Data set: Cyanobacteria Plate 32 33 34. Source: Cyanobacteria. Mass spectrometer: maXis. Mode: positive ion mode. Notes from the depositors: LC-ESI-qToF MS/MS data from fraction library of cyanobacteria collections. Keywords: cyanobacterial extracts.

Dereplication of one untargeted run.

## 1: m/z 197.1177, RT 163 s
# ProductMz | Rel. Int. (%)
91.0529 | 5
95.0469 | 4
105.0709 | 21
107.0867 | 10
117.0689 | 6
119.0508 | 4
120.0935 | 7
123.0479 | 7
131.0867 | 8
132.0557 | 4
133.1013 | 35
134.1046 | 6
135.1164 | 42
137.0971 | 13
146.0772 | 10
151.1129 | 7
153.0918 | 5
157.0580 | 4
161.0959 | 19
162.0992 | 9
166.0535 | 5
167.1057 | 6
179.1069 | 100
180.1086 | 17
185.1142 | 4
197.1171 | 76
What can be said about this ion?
Ion formula C11H17O3+; adduct and structure open. Estimated probability 1.00.
Peaks:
- 117.0689 = C9H9+ (loss of C2H8O3)
- 133.1013 = C10H13+ (loss of CH2O2 + H2O)
- 135.1164 = C10H15+ (loss of CH2O3)
- 137.0971 = C9H13O+ (loss of C2H4O2)
- 153.0918 = C9H13O2+ (loss of C2H4O)
- 161.0959 = C11H13O+ (loss of 2 H2O)
- 167.1057 = C10H15O2+ (loss of CH2O)
- 179.1069 = C11H15O2+ (loss of H2O)
- 197.1171 = precursor

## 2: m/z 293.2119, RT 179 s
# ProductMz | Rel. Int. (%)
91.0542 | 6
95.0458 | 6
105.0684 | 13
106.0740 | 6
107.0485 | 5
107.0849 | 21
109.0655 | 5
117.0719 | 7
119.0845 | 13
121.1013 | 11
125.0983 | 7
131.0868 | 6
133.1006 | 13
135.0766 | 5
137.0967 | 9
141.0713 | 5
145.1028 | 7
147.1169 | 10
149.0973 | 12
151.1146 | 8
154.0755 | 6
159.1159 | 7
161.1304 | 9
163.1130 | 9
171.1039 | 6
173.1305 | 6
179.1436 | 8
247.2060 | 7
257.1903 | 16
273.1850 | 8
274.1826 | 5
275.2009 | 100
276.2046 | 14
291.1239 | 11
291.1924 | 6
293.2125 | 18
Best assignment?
Ion formula C18H29O3+; adduct and structure open. Estimated probability 1.00.
Peaks:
- 91.0542 = C7H7+
- 107.0485 = C7H7O+
- 107.0849 = C8H11+
- 109.0655 = C7H9O+
- 119.0845 = C9H11+
- 121.1013 = C9H13+
- 133.1006 = C10H13+
- 137.0967 = C9H13O+
- 147.1169 = C11H15+
- 159.1159 = C12H15+
- 179.1436 = C12H19O+
- 247.2060 = C17H27O+ (loss of CH2O2)
- 257.1903 = C18H25O+ (loss of 2 H2O)
- 275.2009 = C18H27O2+ (loss of H2O)
- 293.2125 = precursor

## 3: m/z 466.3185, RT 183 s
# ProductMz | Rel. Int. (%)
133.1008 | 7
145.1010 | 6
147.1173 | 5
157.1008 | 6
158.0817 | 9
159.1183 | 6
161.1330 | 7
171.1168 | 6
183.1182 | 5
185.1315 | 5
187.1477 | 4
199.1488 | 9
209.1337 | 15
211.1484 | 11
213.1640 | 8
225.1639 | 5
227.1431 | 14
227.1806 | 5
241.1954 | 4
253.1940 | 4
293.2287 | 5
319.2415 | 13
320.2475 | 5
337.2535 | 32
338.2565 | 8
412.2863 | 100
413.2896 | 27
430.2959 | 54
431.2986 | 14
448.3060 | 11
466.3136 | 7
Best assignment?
C26H43NO6, seen as [M+H]+. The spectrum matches glycocholic acid, CC(CCC(O)=NCC(=O)O)C1CCC2C3C(O)CC4CC(O)CCC4(C)C3CC(O)C12C (MSI level 2).
Peaks:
- 157.1008 = C12H13+
- 158.0817 = C7H12NO3+ (*C(C)CCC(O)=NCC(=O)O)
- 171.1168 = C13H15+
- 185.1315 = C14H17+
- 187.1477 = C14H19+
- 199.1488 = C15H19+
- 209.1337 = C16H17+
- 211.1484 = C16H19+
- 213.1640 = C16H21+
- 225.1639 = C17H21+
- 227.1431 = C16H19O+
- 227.1806 = C17H23+
- 241.1954 = C18H25+
- 319.2415 = C24H31+
- 337.2535 = C24H33O+
- 412.2863 = C26H38NO3+ (loss of 3 H2O)
- 430.2959 = C26H40NO4+ (loss of 2 H2O)
- 448.3060 = C26H42NO5+ (loss of H2O)
- 466.3136 = precursor

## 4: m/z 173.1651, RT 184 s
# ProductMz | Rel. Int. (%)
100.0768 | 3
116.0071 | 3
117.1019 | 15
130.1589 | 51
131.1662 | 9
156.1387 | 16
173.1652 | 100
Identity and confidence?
Ion formula C9H21N2O+; adduct and structure open. Likely class: Organic carbonic acids and derivatives. Estimated probability 1.00.
Peaks:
- 117.1019 = C5H13N2O+ (loss of C4H8)
- 130.1589 = C8H20N+ (loss of HNCO)
- 156.1387 = C9H18NO+ (loss of NH3)
- 173.1652 = precursor

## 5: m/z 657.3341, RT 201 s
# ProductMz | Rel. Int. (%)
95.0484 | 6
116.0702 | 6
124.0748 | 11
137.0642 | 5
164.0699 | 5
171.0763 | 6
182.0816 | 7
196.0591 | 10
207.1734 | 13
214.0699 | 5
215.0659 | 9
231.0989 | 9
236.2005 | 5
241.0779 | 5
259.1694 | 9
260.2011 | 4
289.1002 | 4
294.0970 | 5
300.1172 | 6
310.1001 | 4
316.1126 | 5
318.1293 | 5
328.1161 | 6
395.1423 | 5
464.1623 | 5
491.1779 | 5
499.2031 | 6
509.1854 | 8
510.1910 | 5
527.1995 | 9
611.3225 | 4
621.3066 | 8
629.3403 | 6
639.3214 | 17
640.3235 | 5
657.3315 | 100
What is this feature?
C39H46FN2O6+ fits the precursor and fragments; [M+H]+ of C39H45FN2O6. Structure not assigned.
Peaks:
- 95.0484 = C6H7O+
- 116.0702 = C5H10NO2+
- 124.0748 = C7H10NO+
- 137.0642 = C8H8FN+•
- 164.0699 = C9H10NO2+
- 196.0591 = C9H10NO4+
- 207.1734 = C14H23O+
- 214.0699 = C9H12NO5+
- 241.0779 = C14H10FN2O+
- 294.0970 = C14H16NO6+
- 300.1172 = C21H15FN+
- 328.1161 = C18H18NO5+
- 499.2031 = C30H28FN2O4+
- 509.1854 = C31H27NO6+•
- 510.1910 = C31H28NO6+
- 527.1995 = C31H28FN2O5+
- 611.3225 = C38H45NO6+•
- 621.3066 = C39H43NO6+•
- 629.3403 = C38H46FN2O5+ (loss of CO)
- 639.3214 = C39H44FN2O5+ (loss of H2O)
- 657.3315 = precursor
